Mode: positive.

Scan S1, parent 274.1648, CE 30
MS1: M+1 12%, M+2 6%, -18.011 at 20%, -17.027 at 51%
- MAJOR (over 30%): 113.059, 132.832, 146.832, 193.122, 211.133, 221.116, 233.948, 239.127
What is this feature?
C13H24NO5+; most likely C13H20O5 as [M+NH4]+. No structure assigned. Confidence 0.96. Eluted at 28.1 min.
Peaks: 113.059 = C6H9O2+ | 193.122 = C12H17O2+ loss of CH7NO3 | 211.133 = C12H19O3+ loss of CH5NO2 | 221.116 = C13H17O3+ loss of 2 H2O + NH3 | 239.127 = C13H19O4+ loss of H2O + NH3

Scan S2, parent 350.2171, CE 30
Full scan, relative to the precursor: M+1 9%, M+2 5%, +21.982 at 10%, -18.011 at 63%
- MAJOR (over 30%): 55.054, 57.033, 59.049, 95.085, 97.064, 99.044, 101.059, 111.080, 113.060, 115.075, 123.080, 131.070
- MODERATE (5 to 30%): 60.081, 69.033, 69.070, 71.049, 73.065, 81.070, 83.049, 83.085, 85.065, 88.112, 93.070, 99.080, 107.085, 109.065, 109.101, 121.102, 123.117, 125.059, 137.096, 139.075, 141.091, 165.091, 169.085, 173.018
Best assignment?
Ion formula C16H32NO7+; adduct and structure open. Confidence 1.00. Eluted at 28.0 min.
Peaks: 55.054 = C4H7+ | 57.033 = C3H5O+ | 59.049 = C3H7O+ | 69.033 = C4H5O+ | 69.070 = C5H9+ | 71.049 = C4H7O+ | 73.065 = C4H9O+ | 81.070 = C6H9+ | 83.049 = C5H7O+ | 83.085 = C6H11+ | 85.065 = C5H9O+ | 93.070 = C7H9+ | 95.085 = C7H11+ | 97.064 = C6H9O+ | 99.044 = C5H7O2+ | 99.080 = C6H11O+ | 101.059 = C5H9O2+ | 107.085 = C8H11+ | 109.065 = C7H9O+ | 109.101 = C8H13+ | 111.080 = C7H11O+ | 113.060 = C6H9O2+ | 115.075 = C6H11O2+ | 121.102 = C9H13+ | 123.080 = C8H11O+ | 123.117 = C9H15+ | 125.059 = C7H9O2+ | 131.070 = C6H11O3+ | 137.096 = C9H13O+ | 139.075 = C8H11O2+ | 141.091 = C8H13O2+ | 165.091 = C10H13O2+ | 169.085 = C9H13O3+

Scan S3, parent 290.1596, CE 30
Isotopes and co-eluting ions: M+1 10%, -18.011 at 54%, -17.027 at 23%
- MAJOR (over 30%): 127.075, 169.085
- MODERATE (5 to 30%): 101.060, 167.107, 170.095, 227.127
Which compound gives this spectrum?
Ion formula C13H24NO6+; adduct and structure open. Confidence 0.97. Eluted at 28.0 min.
Peaks: 101.060 = C5H9O2+ | 127.075 = C7H11O2+ | 167.107 = C10H15O2+ | 169.085 = C9H13O3+ | 170.095 = C12H12N+ | 227.127 = C12H19O4+ loss of CH5NO2

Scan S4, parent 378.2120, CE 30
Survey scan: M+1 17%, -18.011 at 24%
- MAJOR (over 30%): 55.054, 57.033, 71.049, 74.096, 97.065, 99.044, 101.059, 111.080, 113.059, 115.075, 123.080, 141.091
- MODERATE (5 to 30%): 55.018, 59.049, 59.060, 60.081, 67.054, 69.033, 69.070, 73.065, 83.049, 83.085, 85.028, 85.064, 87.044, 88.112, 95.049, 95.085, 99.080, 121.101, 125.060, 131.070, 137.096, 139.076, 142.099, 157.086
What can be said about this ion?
Ion formula probably C17H32NO8+. Confidence 0.81. Eluted at 27.9 min.
Peaks: 55.018 = C3H3O+ | 55.054 = C4H7+ | 57.033 = C3H5O+ | 59.049 = C3H7O+ | 67.054 = C5H7+ | 69.033 = C4H5O+ | 69.070 = C5H9+ | 71.049 = C4H7O+ | 73.065 = C4H9O+ | 83.049 = C5H7O+ | 83.085 = C6H11+ | 85.028 = C4H5O2+ | 85.064 = C5H9O+ | 87.044 = C4H7O2+ | 95.049 = C6H7O+ | 95.085 = C7H11+ | 97.065 = C6H9O+ | 99.044 = C5H7O2+ | 99.080 = C6H11O+ | 101.059 = C5H9O2+ | 111.080 = C7H11O+ | 113.059 = C6H9O2+ | 115.075 = C6H11O2+ | 121.101 = C9H13+ | 123.080 = C8H11O+ | 125.060 = C7H9O2+ | 131.070 = C6H11O3+ | 137.096 = C9H13O+ | 139.076 = C8H11O2+ | 141.091 = C8H13O2+ | 157.086 = C8H13O3+

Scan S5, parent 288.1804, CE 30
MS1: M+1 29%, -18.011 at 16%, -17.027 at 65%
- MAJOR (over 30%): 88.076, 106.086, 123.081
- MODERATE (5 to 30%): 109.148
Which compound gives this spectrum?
Ion formula C14H26NO5+; adduct and structure open. Confidence 0.96. Eluted at 27.9 min.
Possible structures for C14H25NO5 [M+H]+ (probability): COCC(CO)NC(=O)CC1(CC(=O)O)CCCCC1, p=4% | O=C(O)CC1(CC(=O)N(CCO)CCO)CCCCC1, p=4% | COC(=O)C=C(N(CCO)CCO)C1(O)CCCCC1, p=3% | O=C(O)CC1(CC(=O)NCCOCCO)CCCCC1, p=3% | other, p=86%
Peaks: 88.076 = C4H10NO+ | 106.086 = C4H12NO2+ | 123.081 = C8H11O+

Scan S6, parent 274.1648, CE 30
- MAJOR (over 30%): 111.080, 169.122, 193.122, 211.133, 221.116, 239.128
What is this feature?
C13H24NO5+; most likely C13H20O5 as [M+NH4]+. No structure assigned. Confidence 0.98. Eluted at 28.0 min.
Peaks: 111.080 = C7H11O+ | 169.122 = C10H17O2+ | 193.122 = C12H17O2+ loss of CH7NO3 | 211.133 = C12H19O3+ loss of CH5NO2 | 221.116 = C13H17O3+ loss of 2 H2O + NH3 | 239.128 = C13H19O4+ loss of H2O + NH3

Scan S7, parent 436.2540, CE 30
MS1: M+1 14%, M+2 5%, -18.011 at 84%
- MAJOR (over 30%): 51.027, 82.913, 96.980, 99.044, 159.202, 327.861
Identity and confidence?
No annotation. Eluted at 28.1 min.

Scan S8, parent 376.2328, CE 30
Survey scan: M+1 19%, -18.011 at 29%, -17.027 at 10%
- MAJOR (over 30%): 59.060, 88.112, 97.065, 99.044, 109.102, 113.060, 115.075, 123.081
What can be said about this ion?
Ion formula probably C18H34NO7+. Confidence 0.67. Eluted at 28.0 min.
Peaks: 88.112 = C5H14N+ | 97.065 = C6H9O+ | 99.044 = C5H7O2+ | 109.102 = C8H13+ | 113.060 = C6H9O2+ | 115.075 = C6H11O2+ | 123.081 = C8H11O+

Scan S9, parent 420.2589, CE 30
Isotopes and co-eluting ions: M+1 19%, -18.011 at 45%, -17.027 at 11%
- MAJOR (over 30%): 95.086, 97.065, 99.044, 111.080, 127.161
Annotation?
Ion formula C20H38NO8+; adduct and structure open. Confidence 0.92. Eluted at 28.0 min.
Peaks: 95.086 = C7H11+ | 97.065 = C6H9O+ | 99.044 = C5H7O2+ | 111.080 = C7H11O+

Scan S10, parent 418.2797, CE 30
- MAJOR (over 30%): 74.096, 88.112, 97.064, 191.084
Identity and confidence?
Ion formula C21H40NO7+; adduct and structure open. Confidence 0.90. Eluted at 28.0 min.
Peaks: 74.096 = C4H12N+ | 88.112 = C5H14N+ | 97.064 = C6H9O+ | 191.084 = C15H11+

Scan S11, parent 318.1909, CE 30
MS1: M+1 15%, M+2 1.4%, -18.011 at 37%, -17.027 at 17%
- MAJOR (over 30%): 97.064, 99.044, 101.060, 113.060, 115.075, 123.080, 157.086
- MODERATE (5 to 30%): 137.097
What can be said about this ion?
C15H28NO6+; most likely C15H24O6 as [M+NH4]+. No structure assigned. Confidence 0.88. Eluted at 28.0 min.
Peaks: 97.064 = C6H9O+ | 99.044 = C5H7O2+ | 101.060 = C5H9O2+ | 113.060 = C6H9O2+ | 115.075 = C6H11O2+ | 123.080 = C8H11O+ | 137.097 = C9H13O+ | 157.086 = C8H13O3+

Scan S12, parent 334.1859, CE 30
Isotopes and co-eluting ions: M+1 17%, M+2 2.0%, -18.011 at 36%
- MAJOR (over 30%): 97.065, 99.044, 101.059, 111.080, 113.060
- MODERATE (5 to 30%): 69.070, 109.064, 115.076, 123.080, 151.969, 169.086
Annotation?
Ion formula C15H28NO7+; adduct and structure open. Confidence 0.97. Eluted at 28.0 min.
Peaks: 69.070 = C5H9+ | 97.065 = C6H9O+ | 99.044 = C5H7O2+ | 101.059 = C5H9O2+ | 109.064 = C7H9O+ | 111.080 = C7H11O+ | 113.060 = C6H9O2+ | 115.076 = C6H11O2+ | 123.080 = C8H11O+ | 169.086 = C9H13O3+

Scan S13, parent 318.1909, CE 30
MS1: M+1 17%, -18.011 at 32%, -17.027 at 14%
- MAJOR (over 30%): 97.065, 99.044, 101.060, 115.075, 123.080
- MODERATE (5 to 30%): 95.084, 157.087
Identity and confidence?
C15H28NO6+; most likely C15H24O6 as [M+NH4]+. No structure assigned. Confidence 0.89. Eluted at 28.1 min.
Peaks: 97.065 = C6H9O+ | 99.044 = C5H7O2+ | 101.060 = C5H9O2+ | 115.075 = C6H11O2+ | 123.080 = C8H11O+

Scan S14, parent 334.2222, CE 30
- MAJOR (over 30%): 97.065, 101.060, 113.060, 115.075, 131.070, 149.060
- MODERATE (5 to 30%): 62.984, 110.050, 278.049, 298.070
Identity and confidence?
Ion formula C16H32NO6+; adduct and structure open. Confidence 0.95. Eluted at 28.0 min.
Peaks: 97.065 = C6H9O+ | 101.060 = C5H9O2+ | 113.060 = C6H9O2+ | 115.075 = C6H11O2+ | 131.070 = C6H11O3+ | 149.060 = C9H9O2+

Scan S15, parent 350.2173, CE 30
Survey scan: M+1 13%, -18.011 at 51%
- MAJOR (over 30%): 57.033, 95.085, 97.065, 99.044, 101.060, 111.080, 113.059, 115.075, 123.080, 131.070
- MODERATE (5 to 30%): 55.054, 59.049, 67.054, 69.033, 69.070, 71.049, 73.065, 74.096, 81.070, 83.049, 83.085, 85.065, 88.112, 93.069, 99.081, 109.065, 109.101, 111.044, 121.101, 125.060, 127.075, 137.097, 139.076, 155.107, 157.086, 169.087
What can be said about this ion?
Ion formula C16H32NO7+; adduct and structure open. Confidence 1.00. Eluted at 28.1 min.
Peaks: 55.054 = C4H7+ | 57.033 = C3H5O+ | 59.049 = C3H7O+ | 67.054 = C5H7+ | 69.033 = C4H5O+ | 69.070 = C5H9+ | 71.049 = C4H7O+ | 73.065 = C4H9O+ | 81.070 = C6H9+ | 83.049 = C5H7O+ | 83.085 = C6H11+ | 85.065 = C5H9O+ | 93.069 = C7H9+ | 95.085 = C7H11+ | 97.065 = C6H9O+ | 99.044 = C5H7O2+ | 99.081 = C6H11O+ | 101.060 = C5H9O2+ | 109.065 = C7H9O+ | 109.101 = C8H13+ | 111.044 = C6H7O2+ | 111.080 = C7H11O+ | 113.059 = C6H9O2+ | 115.075 = C6H11O2+ | 121.101 = C9H13+ | 123.080 = C8H11O+ | 125.060 = C7H9O2+ | 127.075 = C7H11O2+ | 131.070 = C6H11O3+ | 137.097 = C9H13O+ | 139.076 = C8H11O2+ | 155.107 = C9H15O2+ | 157.086 = C8H13O3+

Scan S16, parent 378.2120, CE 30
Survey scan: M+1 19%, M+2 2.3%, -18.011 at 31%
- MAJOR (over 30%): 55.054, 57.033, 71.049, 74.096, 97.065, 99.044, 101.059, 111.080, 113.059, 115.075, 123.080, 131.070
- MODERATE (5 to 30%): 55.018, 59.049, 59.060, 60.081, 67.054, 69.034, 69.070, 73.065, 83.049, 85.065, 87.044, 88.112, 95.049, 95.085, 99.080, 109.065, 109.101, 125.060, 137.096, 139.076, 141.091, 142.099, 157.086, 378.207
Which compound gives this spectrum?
Ion formula C17H32NO8+; adduct and structure open. Confidence 0.91. Eluted at 28.1 min.
Peaks: 55.018 = C3H3O+ | 55.054 = C4H7+ | 57.033 = C3H5O+ | 59.049 = C3H7O+ | 67.054 = C5H7+ | 69.034 = C4H5O+ | 69.070 = C5H9+ | 71.049 = C4H7O+ | 73.065 = C4H9O+ | 83.049 = C5H7O+ | 85.065 = C5H9O+ | 87.044 = C4H7O2+ | 95.049 = C6H7O+ | 95.085 = C7H11+ | 97.065 = C6H9O+ | 99.044 = C5H7O2+ | 99.080 = C6H11O+ | 101.059 = C5H9O2+ | 109.065 = C7H9O+ | 109.101 = C8H13+ | 111.080 = C7H11O+ | 113.059 = C6H9O2+ | 115.075 = C6H11O2+ | 123.080 = C8H11O+ | 125.060 = C7H9O2+ | 131.070 = C6H11O3+ | 137.096 = C9H13O+ | 139.076 = C8H11O2+ | 141.091 = C8H13O2+ | 157.086 = C8H13O3+ | 378.207 = precursor

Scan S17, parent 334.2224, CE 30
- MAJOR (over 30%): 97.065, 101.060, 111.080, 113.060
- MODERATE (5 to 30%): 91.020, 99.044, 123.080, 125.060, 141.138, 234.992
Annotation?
Ion formula C16H32NO6+; adduct and structure open. Confidence 0.92. Eluted at 28.1 min.
Peaks: 97.065 = C6H9O+ | 99.044 = C5H7O2+ | 101.060 = C5H9O2+ | 111.080 = C7H11O+ | 113.060 = C6H9O2+ | 123.080 = C8H11O+ | 125.060 = C7H9O2+

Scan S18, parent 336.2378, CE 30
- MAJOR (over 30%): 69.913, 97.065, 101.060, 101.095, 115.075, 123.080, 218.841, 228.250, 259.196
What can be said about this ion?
Ion formula C16H34NO6+; adduct and structure open. Confidence 0.97. Eluted at 28.1 min.
Peaks: 97.065 = C6H9O+ | 101.060 = C5H9O2+ | 115.075 = C6H11O2+ | 123.080 = C8H11O+

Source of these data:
Organism or sample type: Caenorhabditis elegans
Mass spectrometer: Thermo Orbitrap ID-X Tribrid
Medium: NGM plates with OP50, 51 mM NaCl
Method: positive mode lipidomics, C18
Genotype: wild type
Time: day 1 adult
Material: whole worms (day 1 adults)
Run details: sample source: C.Elegans tissue
Project: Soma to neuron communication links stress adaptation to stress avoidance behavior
